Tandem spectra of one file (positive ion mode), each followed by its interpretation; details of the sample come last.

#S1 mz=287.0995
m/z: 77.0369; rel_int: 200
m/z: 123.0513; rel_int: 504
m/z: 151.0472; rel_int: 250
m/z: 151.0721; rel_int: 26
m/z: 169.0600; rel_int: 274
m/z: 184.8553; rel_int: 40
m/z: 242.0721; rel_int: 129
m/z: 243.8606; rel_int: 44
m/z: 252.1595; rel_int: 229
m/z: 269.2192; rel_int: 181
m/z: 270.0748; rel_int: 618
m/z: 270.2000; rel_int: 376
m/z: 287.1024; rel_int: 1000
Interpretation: No confident match or formula. Eluted at 445 s.

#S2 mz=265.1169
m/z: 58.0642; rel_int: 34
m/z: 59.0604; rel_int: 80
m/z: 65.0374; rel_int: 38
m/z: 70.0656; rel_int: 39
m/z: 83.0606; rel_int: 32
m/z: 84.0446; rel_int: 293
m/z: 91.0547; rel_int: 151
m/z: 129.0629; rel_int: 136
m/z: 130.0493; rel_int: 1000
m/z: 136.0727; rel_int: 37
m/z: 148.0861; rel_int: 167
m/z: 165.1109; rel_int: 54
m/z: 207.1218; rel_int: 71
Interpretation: C13H16N2O4, [M+H]+: Phenylacetylglutamine or an isomer (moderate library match). c1cccc(CC(O)=NC(CCC(=N)O)C(=O)O)c1. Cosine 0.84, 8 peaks. Eluted at 446 s.
Assigned peaks: m/z 130.0493 C5H8NO3+ | m/z 91.0547 C7H7+ | m/z 84.0446 C4H6NO+ | m/z 83.0606 C4H7N2+

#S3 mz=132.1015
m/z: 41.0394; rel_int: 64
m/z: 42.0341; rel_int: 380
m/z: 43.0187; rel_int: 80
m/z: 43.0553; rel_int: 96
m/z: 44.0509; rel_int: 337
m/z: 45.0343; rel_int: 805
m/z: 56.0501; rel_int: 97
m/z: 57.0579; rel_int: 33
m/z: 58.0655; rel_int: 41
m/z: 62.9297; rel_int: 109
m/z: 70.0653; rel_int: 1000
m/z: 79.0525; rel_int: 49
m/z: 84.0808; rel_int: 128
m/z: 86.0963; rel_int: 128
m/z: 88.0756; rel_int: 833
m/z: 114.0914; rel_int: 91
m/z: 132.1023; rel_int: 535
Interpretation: Formula C6H13NO2, ion [M+H]+. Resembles 4-(2-Hydroxyethyl)morpholine (C1CN(CCO)CCO1) but not peak for peak; possibly an isomer. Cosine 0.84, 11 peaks. Eluted at 449 s.
Assigned peaks: m/z 132.1023 C6H14NO2+ (precursor) | m/z 114.0914 C6H12NO+ (H2O lost) | m/z 88.0756 C4H10NO+ (C2H4O lost) | m/z 84.0808 C5H10N+ (CH4O2 lost) | m/z 70.0653 C4H8N+ (C2H6O2 lost) | m/z 56.0501 C3H6N+ (C3H8O2 lost) | m/z 45.0343 C2H5O+ (C4H9NO lost) | m/z 42.0341 C2H4N+ (C4H10O2 lost) | m/z 41.0394 C3H5+ (C3H9NO2 lost)

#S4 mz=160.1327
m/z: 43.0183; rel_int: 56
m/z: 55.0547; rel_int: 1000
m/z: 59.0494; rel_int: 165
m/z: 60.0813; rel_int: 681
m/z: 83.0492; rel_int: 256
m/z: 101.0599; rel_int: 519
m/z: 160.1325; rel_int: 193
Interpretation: Ion formula C8H18NO2+; adduct and structure open. Eluted at 480 s.
Assigned peaks: m/z 160.1325 C8H18NO2+ (precursor) | m/z 101.0599 C5H9O2+ (C3H9N lost) | m/z 83.0492 C5H7O+ (C3H11NO lost) | m/z 60.0813 C3H10N+ | m/z 59.0494 C3H7O+ | m/z 55.0547 C4H7+ | m/z 43.0183 C2H3O+

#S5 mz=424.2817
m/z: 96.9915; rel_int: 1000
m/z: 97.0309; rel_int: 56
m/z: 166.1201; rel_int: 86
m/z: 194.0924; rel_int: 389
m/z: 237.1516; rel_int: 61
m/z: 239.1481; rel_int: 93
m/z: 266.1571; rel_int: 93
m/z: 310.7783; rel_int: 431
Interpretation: Unknown. Eluted at 494 s.

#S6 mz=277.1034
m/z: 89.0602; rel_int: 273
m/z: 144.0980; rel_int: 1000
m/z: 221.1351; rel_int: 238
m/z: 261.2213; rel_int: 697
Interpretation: Unassigned. Eluted at 502 s.

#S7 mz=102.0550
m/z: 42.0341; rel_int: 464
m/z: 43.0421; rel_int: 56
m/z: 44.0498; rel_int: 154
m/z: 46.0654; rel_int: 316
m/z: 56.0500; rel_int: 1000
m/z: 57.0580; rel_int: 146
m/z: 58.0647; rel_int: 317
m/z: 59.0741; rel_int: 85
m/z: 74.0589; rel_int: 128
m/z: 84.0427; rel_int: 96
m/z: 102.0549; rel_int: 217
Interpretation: Likely formula C4H7NO2 ([M+H]+, ion C4H8NO2+). Eluted at 502 s.
Assigned peaks: m/z 102.0549 C4H8NO2+ (precursor) | m/z 58.0647 C3H8N+ (CO2 lost) | m/z 56.0500 C3H6N+ (CH2O2 lost) | m/z 46.0654 C2H8N+ (C2O2 lost) | m/z 44.0498 C2H6N+ (C2H2O2 lost) | m/z 42.0341 C2H4N+ (C2H4O2 lost)
Structure candidates for C4H7NO2 [M+H]+, most likely first: 3-(dimethylamino)oxiran-2-one, CN(C)C1OC1=O: 0.10 | 1-methylaziridine-2-carboxylic acid, CN1CC1C(=O)O: 0.07 | other: 0.83

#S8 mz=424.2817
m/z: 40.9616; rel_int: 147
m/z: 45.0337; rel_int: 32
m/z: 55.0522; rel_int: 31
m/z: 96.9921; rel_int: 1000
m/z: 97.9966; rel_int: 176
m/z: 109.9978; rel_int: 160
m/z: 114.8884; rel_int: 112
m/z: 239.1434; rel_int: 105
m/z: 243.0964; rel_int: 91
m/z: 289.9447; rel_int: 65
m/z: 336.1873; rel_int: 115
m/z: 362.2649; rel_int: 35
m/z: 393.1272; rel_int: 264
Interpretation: No annotation. Eluted at 506 s.

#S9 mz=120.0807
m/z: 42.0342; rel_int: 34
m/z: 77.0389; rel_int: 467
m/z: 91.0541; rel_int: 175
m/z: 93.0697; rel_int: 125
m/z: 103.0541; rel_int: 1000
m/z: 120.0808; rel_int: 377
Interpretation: Ion formula C8H10N+; adduct and structure open. Eluted at 508 s.
Assigned peaks: m/z 120.0808 C8H10N+ (precursor) | m/z 103.0541 C8H7+ (NH3 lost) | m/z 93.0697 C7H9+ (HCN lost) | m/z 91.0541 C7H7+ (CH3N lost) | m/z 77.0389 C6H5+ (C2H5N lost)

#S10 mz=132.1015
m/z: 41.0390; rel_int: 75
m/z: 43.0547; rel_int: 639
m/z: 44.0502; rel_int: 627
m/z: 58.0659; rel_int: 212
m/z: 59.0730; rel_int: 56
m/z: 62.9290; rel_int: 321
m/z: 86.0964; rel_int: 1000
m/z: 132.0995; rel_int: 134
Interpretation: Likely formula C6H13NO2 ([M+H]+, ion C6H14NO2+). Likely class: Carboxylic acids and derivatives. Eluted at 518 s.
Assigned peaks: m/z 86.0964 C5H12N+ (CH2O2 lost) | m/z 58.0659 C3H8N+ (C3H6O2 lost) | m/z 44.0502 C2H6N+ (C4H8O2 lost) | m/z 43.0547 C3H7+ (C3H7NO2 lost) | m/z 41.0390 C3H5+ (C3H9NO2 lost)
Structure candidates for C6H13NO2 [M+H]+, most likely first: Leucine, CC(C)CC(N)C(=O)O: 0.41 | other: 0.59

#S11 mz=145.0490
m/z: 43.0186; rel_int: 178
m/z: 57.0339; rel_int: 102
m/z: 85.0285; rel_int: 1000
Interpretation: Ion formula C6H9O4+; adduct and structure open. Eluted at 522 s.
Assigned peaks: m/z 85.0285 C4H5O2+ (C2H4O2 lost) | m/z 57.0339 C3H5O+ (C3H4O3 lost) | m/z 43.0186 C2H3O+

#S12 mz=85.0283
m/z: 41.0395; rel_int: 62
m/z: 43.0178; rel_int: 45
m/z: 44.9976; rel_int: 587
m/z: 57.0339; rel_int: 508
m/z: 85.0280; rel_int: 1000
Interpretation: Ion formula C4H5O2+; adduct and structure open. Possibly formed in the source. Eluted at 524 s.
Assigned peaks: m/z 85.0280 C4H5O2+ (precursor) | m/z 57.0339 C3H5O+ (CO lost) | m/z 44.9976 CHO2+ (C3H4 lost) | m/z 43.0178 C2H3O+ (C2H2O lost) | m/z 41.0395 C3H5+ (CO2 lost)

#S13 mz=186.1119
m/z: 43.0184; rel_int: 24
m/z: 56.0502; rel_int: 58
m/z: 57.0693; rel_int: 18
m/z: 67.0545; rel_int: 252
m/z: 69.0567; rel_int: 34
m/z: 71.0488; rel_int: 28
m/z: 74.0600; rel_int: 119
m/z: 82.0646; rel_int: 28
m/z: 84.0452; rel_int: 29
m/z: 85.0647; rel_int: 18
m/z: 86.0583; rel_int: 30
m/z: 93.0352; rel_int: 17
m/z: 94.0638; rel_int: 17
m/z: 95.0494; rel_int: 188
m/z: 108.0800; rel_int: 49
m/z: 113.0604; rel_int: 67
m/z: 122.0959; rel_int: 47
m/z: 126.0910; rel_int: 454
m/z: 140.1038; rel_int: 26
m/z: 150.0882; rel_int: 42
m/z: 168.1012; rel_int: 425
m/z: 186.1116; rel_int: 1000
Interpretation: Ion formula C9H16NO3+; adduct and structure open. Eluted at 525 s.
Assigned peaks: m/z 186.1116 C9H16NO3+ (precursor) | m/z 168.1012 C9H14NO2+ (H2O lost) | m/z 126.0910 C7H12NO+ (C2H4O2 lost) | m/z 122.0959 C8H12N+ (CH2O2 + H2O lost) | m/z 113.0604 C6H9O2+ (C3H7NO lost) | m/z 108.0800 C7H10N+ (C2H6O3 lost) | m/z 95.0494 C6H7O+ (C3H9NO2 lost) | m/z 84.0452 C4H6NO+ | m/z 82.0646 C5H8N+ | m/z 74.0600 C3H8NO+ | m/z 71.0488 C4H7O+ | m/z 67.0545 C5H7+ | m/z 56.0502 C3H6N+ | m/z 43.0184 C2H3O+

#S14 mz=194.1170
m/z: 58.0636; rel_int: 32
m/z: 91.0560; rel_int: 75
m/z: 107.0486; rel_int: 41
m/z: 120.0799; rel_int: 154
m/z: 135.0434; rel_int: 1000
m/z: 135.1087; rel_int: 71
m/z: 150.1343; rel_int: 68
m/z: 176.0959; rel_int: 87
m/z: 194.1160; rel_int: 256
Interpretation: Likely formula C11H15NO2 ([M+H]+, ion C11H16NO2+). Eluted at 541 s.
Assigned peaks: m/z 194.1160 C11H16NO2+ (precursor) | m/z 135.0434 C8H7O2+ (C3H9N lost) | m/z 120.0799 C8H10N+ (C3H6O2 lost) | m/z 107.0486 C7H7O+ (C4H9NO lost)
Structure candidates for C11H15NO2 [M+H]+, most likely first: 2-phenyl-2-(propylamino)acetic acid, CCCNC(C(=O)O)c1ccccc1: 0.50 | Butyl 4-aminobenzoate, CCCCOC(=O)c1ccc(N)cc1: 0.07 | other: 0.43

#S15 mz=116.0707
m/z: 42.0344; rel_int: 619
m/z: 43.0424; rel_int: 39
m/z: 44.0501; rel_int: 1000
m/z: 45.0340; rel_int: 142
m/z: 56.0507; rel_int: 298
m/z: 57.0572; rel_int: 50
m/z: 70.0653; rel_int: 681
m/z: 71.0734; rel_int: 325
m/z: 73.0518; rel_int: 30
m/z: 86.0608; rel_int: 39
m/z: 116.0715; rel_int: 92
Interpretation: Ion formula C5H10NO2+; adduct and structure open. Eluted at 543 s.
Assigned peaks: m/z 116.0715 C5H10NO2+ (precursor) | m/z 70.0653 C4H8N+ (CH2O2 lost) | m/z 45.0340 C2H5O+ (C3H5NO lost) | m/z 44.0501 C2H6N+ (C3H4O2 lost) | m/z 42.0344 C2H4N+ (C3H6O2 lost)

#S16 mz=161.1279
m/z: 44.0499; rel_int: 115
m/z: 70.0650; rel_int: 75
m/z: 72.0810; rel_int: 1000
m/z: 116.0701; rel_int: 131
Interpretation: Ion formula C7H17N2O2+; adduct and structure open. Likely class: Carboxylic acids and derivatives. Eluted at 547 s.
Assigned peaks: m/z 116.0701 C5H10NO2+ (C2H7N lost) | m/z 72.0810 C4H10N+ (C3H7NO2 lost) | m/z 70.0650 C4H8N+ (C3H9NO2 lost) | m/z 44.0499 C2H6N+

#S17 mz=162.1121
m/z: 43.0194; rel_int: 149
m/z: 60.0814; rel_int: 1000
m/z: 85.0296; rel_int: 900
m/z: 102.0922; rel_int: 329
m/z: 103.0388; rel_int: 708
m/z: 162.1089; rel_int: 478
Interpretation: [M]+ of Carnitine (C7H16NO3); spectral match. C[N+](C)(C)CC(O)CC(=O)O. (Organic nitrogen compounds / Organonitrogen compounds). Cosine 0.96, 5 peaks. Eluted at 567 s.
Assigned peaks: m/z 103.0388 C4H7O3+ (C3H9N lost) | m/z 60.0814 C3H10N+ protonated trimethylamine

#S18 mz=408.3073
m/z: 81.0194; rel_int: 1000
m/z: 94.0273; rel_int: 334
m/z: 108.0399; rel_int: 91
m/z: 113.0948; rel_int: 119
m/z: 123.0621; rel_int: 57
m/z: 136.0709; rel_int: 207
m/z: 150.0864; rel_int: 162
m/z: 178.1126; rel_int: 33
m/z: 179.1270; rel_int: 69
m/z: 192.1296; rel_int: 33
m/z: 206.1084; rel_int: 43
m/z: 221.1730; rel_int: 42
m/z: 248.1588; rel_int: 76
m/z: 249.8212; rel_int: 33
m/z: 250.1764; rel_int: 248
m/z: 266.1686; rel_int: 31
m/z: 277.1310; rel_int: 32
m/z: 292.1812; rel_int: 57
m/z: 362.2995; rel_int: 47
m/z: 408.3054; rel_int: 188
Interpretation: Unknown. Eluted at 578 s.

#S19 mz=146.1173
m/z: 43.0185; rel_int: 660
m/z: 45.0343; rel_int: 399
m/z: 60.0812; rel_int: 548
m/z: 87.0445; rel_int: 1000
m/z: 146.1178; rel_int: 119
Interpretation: Likely formula C7H16NO2 ([M]+, ion C7H16NO2+). Eluted at 582 s.
Assigned peaks: m/z 146.1178 C7H16NO2+ (precursor) | m/z 87.0445 C4H7O2+ (C3H9N lost) | m/z 60.0812 C3H10N+ (C4H6O2 lost) | m/z 45.0343 C2H5O+ | m/z 43.0185 C2H3O+
Structure candidates for C7H16NO2 [M]+, most likely first: Deoxycarnitine, C[N+](C)(C)CCCC(=O)O: 0.31 | Acetylcholine, CC(=O)OCC[N+](C)(C)C: 0.10 | other: 0.59

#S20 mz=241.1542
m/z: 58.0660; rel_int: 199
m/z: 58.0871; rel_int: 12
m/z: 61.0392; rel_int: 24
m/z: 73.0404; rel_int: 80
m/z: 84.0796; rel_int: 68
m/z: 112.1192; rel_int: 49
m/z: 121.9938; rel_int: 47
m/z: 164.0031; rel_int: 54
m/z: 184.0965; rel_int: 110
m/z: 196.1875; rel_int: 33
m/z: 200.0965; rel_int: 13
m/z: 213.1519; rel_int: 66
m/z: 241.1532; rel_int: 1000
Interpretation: No annotation. Eluted at 588 s.

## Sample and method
Species: Homo sapiens
Mass spectrometer: 6545 Q-TOF LC/MS
Title: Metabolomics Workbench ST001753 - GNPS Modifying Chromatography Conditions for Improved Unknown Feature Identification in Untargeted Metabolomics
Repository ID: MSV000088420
